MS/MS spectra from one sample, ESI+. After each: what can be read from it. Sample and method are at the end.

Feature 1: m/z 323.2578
- intense [above 40% of base peak]: 323.2583 [precursor]
- moderate [10-40%]: 107.0856 [C8H11+] 305.2470 [C20H33O2+]
- faint [below 10%]: 67.0546 [C5H7+] 69.0704 [C5H9+] 81.0701 [C6H9+] 83.0858 [C6H11+] 93.0699 [C7H9+] 95.0858 [C7H11+] 109.1016 [C8H13+] 121.1013 [C9H13+] 123.0803 [C8H11O+] 135.1171 [C10H15+] 148.1332 151.1116 [C10H15O+] 153.1277 [C10H17O+] 168.8124 179.1430 [C12H19O+]
Call: Composition C20H35O3+; not identified further. Class: Hydroxy acids and derivatives. tR 8.0 min.

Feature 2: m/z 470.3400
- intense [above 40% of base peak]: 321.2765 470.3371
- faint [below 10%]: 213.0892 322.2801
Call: Unassigned. tR 7.6 min.

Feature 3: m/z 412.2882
- intense [above 40% of base peak]: 104.0529 [C4H10NS+] 150.0584 [C5H12NO2S+]
- moderate [10-40%]: 56.0500 [C3H6N+] 81.0699 [C6H9+] 113.0000 133.0320 [C5H9O2S+] 364.2849 [C22H38NO3+]
- faint [below 10%]: 57.0703 61.0109 67.0548 69.0703 [C5H9+] 75.0446 [C3H7O2+] 86.9752 95.0855 [C7H11+] 107.0856 [C8H11+] 109.1011 [C8H13+] 121.1008 379.2318
Call: Likely formula C23H41NO3S ([M+H]+, ion C23H42NO3S+). Class: Carboxylic acids and derivatives. tR 7.6 min.

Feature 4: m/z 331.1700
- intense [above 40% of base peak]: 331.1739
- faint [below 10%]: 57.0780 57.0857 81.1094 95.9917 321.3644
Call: No confident match or formula. tR 7.4 min.

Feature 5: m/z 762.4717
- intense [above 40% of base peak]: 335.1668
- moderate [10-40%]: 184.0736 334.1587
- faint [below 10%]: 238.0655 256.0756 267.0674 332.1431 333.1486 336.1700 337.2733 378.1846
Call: Not annotated. tR 7.4 min.

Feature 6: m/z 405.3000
- intense [above 40% of base peak]: 313.2523 [C22H33O+] 405.3002 [precursor]
- moderate [10-40%]: 67.0546 [C5H7+] 81.0700 [C6H9+] 93.0700 [C7H9+] 95.0856 [C7H11+] 107.0856 [C8H11+] 109.1012 [C8H13+] 119.0856 [C9H11+] 121.1012 [C9H13+] 131.0855 [C10H11+] 133.1012 [C10H13+] 135.1171 [C10H15+] 145.1013 [C11H13+] 147.1169 [C11H15+] 159.1169 [C12H15+] 161.1325 [C12H17+] 173.1325 [C13H17+]
Call: Composition C25H41O4+; not identified further. Class: Glycerolipids. tR 7.5 min.

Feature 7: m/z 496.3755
- intense [above 40% of base peak]: 62.0605 [C2H8NO+] 75.0443 [C3H7O2+]
- moderate [10-40%]: 57.0703 [C4H9+] 71.0858 [C5H11+] 85.1015 [C6H13+] 98.9843 [H4O4P+] 104.1070 [C5H14NO+] 155.0108 [C3H8O5P+] 184.0735 [C5H15NO4P+] 453.3370
- faint [below 10%]: 57.0340 [C3H5O+] 86.0966 [C5H12N+] 97.1013 142.0270 [C2H9NO4P+] 173.0214 [C3H10O6P+] 355.3581 [C23H47O2+] 447.3478 490.3893
Call: Composition C25H55NO6P+; not identified further. Class: Glycerophospholipids. tR 7.7 min.

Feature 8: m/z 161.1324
- intense [above 40% of base peak]: 161.1326 [precursor]
- moderate [10-40%]: 79.0544 [C6H7+] 81.0700 [C6H9+] 91.0543 [C7H7+] 105.0700 [C8H9+] 111.9685 119.0855 [C9H11+] 133.1011 [C10H13+]
- faint [below 10%]: 67.0546 [C5H7+] 70.9421 78.9307 93.0701 [C7H9+] 95.0855 [C7H11+] 117.0698 [C9H9+] 119.9573 123.9645 129.9790 137.9798
Call: Composition C12H17+; not identified further. tR 7.4 min.

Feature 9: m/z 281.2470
- intense [above 40% of base peak]: 69.0702 [C5H9+] 81.0701 [C6H9+] 83.0857 [C6H11+] 95.0856 [C7H11+] 97.1013 [C7H13+] 109.1013 [C8H13+] 245.2267 [C18H29+]
- moderate [10-40%]: 55.0548 [C4H7+] 57.0704 [C4H9+] 67.0547 [C5H7+] 93.0700 [C7H9+] 111.1169 [C8H15+] 121.1012 [C9H13+] 133.1013 [C10H13+] 147.1170 [C11H15+] 149.1326 [C11H17+] 161.1324 263.2368 [C18H31O+]
Call: Composition C18H33O2+; not identified further. Class: Fatty Acyls. tR 7.4 min.

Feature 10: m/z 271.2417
- intense [above 40% of base peak]: 271.2422 [precursor]
- moderate [10-40%]: 131.0858 [C10H11+] 145.1013 [C11H13+] 159.1172 [C12H15+] 187.1486 [C14H19+]
- faint [below 10%]: 79.0541 [C6H7+] 91.0546 [C7H7+] 93.0700 [C7H9+] 95.0854 [C7H11+] 109.1010 [C8H13+] 119.0857 [C9H11+] 132.9967 135.1165 [C10H15+] 161.1331 [C12H17+] 173.1326 [C13H17+] 175.1484 [C13H19+] 189.1637 [C14H21+] 192.9118
Call: Composition C20H31+; not identified further. tR 7.6 min.

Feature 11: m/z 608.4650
- intense [above 40% of base peak]: 104.1072 [C5H14NO+] 184.0738 [C5H15NO4P+]
- moderate [10-40%]: 86.0965 [C5H12N+]
- faint [below 10%]: 81.8954 182.1696 204.8770 258.0485 442.8447 491.4500 571.0164 571.7914 604.6337
Call: Level 3: LPC 24:0 | C32H66NO7P | [M+H]+. tR 7.5 min.

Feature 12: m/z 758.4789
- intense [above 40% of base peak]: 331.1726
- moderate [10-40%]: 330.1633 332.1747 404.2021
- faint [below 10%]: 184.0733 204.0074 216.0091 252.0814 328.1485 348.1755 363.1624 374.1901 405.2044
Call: Not annotated. tR 7.4 min.

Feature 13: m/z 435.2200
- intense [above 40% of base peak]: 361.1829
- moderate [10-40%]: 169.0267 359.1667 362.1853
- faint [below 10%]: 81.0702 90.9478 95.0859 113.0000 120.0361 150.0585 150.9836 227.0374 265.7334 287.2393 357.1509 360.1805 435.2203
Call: No annotation. tR 7.6 min.

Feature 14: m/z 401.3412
- intense [above 40% of base peak]: 97.0649 [C6H9O+] 109.0649 [C7H9O+] 401.3405 [precursor]
- moderate [10-40%]: 69.0702 [C5H9+] 81.0700 [C6H9+] 95.0857 [C7H11+] 383.3319 [C27H43O+]
- faint [below 10%]: 83.0491 [C5H7O+] 83.0853 97.1013 107.0852 109.1011 [C8H13+] 121.1014 123.0804 [C8H11O+] 133.1015 135.1163 [C10H15+] 299.2367 [C21H31O+] 365.3217
Call: Composition C27H45O2+; not identified further. Class: Steroids and steroid derivatives. tR 7.9 min.

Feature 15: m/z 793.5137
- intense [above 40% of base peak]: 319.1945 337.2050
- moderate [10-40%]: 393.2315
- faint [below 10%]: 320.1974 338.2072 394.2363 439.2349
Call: No annotation. tR 7.4 min.

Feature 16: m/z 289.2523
- intense [above 40% of base peak]: 121.1013 [C9H13+] 271.2423 [C20H31+] 289.2524 [precursor]
- moderate [10-40%]: 67.0546 [C5H7+] 79.0545 [C6H7+] 81.0701 [C6H9+] 93.0700 [C7H9+] 95.0856 [C7H11+] 107.0855 [C8H11+] 109.1012 [C8H13+] 131.0857 [C10H11+] 133.1013 [C10H13+] 135.1170 [C10H15+] 145.1015 [C11H13+] 149.1324 [C11H17+] 163.1483 [C12H19+] 177.1640 [C13H21+] 191.1793 [C14H23+]
Call: Composition C20H33O+; not identified further. Class: Fatty Acyls. tR 7.6 min.

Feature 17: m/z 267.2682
- intense [above 40% of base peak]: 57.0704 [C4H9+] 71.0859 [C5H11+] 81.0700 [C6H9+] 95.0857 [C7H11+]
- moderate [10-40%]: 55.0547 [C4H7+] 67.0545 [C5H7+] 69.0701 [C5H9+] 83.0857 [C6H11+] 85.1013 [C6H13+] 97.1013 [C7H13+] 109.1014 [C8H13+] 203.8815 220.9058
- faint [below 10%]: 121.1010 [C9H13+] 123.1168 [C9H15+] 142.0662 180.9260 220.8849
Call: Composition C18H35O+; not identified further. Class: Fatty Acyls. tR 8.3 min.

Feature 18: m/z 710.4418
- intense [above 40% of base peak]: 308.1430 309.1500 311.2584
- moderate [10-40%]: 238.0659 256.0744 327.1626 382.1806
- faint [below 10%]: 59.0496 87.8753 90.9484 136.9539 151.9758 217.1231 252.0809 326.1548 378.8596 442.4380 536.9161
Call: No confident match or formula. tR 7.1 min.

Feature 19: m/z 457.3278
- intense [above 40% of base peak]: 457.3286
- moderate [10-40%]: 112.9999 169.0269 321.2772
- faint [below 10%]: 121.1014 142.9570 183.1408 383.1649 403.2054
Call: No confident match or formula. tR 7.2 min.

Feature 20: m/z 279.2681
- intense [above 40% of base peak]: 69.0702 [C5H9+] 81.0701 [C6H9+] 83.0857 [C6H11+] 95.0857 [C7H11+] 121.1013 [C9H13+] 279.2684 [precursor]
- moderate [10-40%]: 55.0547 [C4H7+] 57.0704 [C4H9+] 67.0546 [C5H7+] 93.0700 [C7H9+] 97.1011 [C7H13+] 109.1015 [C8H13+] 111.1170 [C8H15+] 135.1171 [C10H15+] 149.1332 [C11H17+] 261.2586 [C19H33+]
- faint [below 10%]: 123.1171 [C9H15+] 153.1278 [C10H17O+]
Call: Composition C19H35O+; not identified further. tR 8.2 min.

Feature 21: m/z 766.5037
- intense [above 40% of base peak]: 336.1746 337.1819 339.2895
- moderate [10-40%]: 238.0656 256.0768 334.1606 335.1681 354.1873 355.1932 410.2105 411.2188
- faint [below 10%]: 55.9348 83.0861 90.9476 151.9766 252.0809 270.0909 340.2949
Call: Unknown. tR 7.8 min.

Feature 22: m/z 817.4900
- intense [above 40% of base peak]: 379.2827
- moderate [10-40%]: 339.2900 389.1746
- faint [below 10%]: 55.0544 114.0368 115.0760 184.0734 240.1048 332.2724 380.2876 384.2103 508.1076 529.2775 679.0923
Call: Unknown. tR 7.9 min.

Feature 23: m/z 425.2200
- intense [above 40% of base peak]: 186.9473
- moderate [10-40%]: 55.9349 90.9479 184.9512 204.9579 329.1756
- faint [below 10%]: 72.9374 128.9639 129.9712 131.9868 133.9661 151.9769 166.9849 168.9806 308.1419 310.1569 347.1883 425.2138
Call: Unknown. tR 7.7 min.

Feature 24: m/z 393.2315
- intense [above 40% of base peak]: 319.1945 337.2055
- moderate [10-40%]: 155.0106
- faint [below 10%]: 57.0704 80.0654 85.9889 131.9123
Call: No confident match or formula. tR 7.5 min.

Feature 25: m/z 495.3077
- intense [above 40% of base peak]: 155.0107 [C3H8O5P+] 341.3054 [C21H41O3+]
- moderate [10-40%]: 57.0704 [C4H9+] 71.0860 [C5H11+] 85.1011 [C6H13+] 95.0855 [C7H11+] 98.9844 [H4O4P+] 104.1071 184.0742
- faint [below 10%]: 67.0545 [C5H7+] 81.0702 [C6H9+] 83.0858 [C6H11+] 96.0893 109.1013 [C8H13+] 111.1165 [C8H15+] 184.0875 345.1508 477.3005
Call: Composition C24H48O8P+; not identified further. Class: Glycerophospholipids. tR 7.6 min.

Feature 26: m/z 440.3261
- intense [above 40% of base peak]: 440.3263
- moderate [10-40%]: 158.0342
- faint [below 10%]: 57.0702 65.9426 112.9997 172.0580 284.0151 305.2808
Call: Not annotated. tR 8.2 min.

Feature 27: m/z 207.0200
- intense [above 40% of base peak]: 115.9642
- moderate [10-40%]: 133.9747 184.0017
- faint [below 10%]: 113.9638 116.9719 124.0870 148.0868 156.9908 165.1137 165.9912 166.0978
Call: Not annotated. tR 8.0 min.

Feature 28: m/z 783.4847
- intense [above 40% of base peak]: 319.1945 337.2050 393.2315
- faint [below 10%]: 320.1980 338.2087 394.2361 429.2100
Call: No annotation. tR 7.4 min.

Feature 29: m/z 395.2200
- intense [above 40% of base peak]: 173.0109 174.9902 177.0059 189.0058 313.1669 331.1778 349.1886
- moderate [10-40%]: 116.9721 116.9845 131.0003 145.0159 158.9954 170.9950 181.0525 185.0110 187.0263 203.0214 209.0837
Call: Not annotated. tR 8.3 min.

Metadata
Sample origin: Mus musculus
Instrument: Q Exactive
Method: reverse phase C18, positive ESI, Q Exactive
Extract: methanol-water (1:1)
Study: ABX 3D Mouse Plates 1-16
Tags: 3DMouse
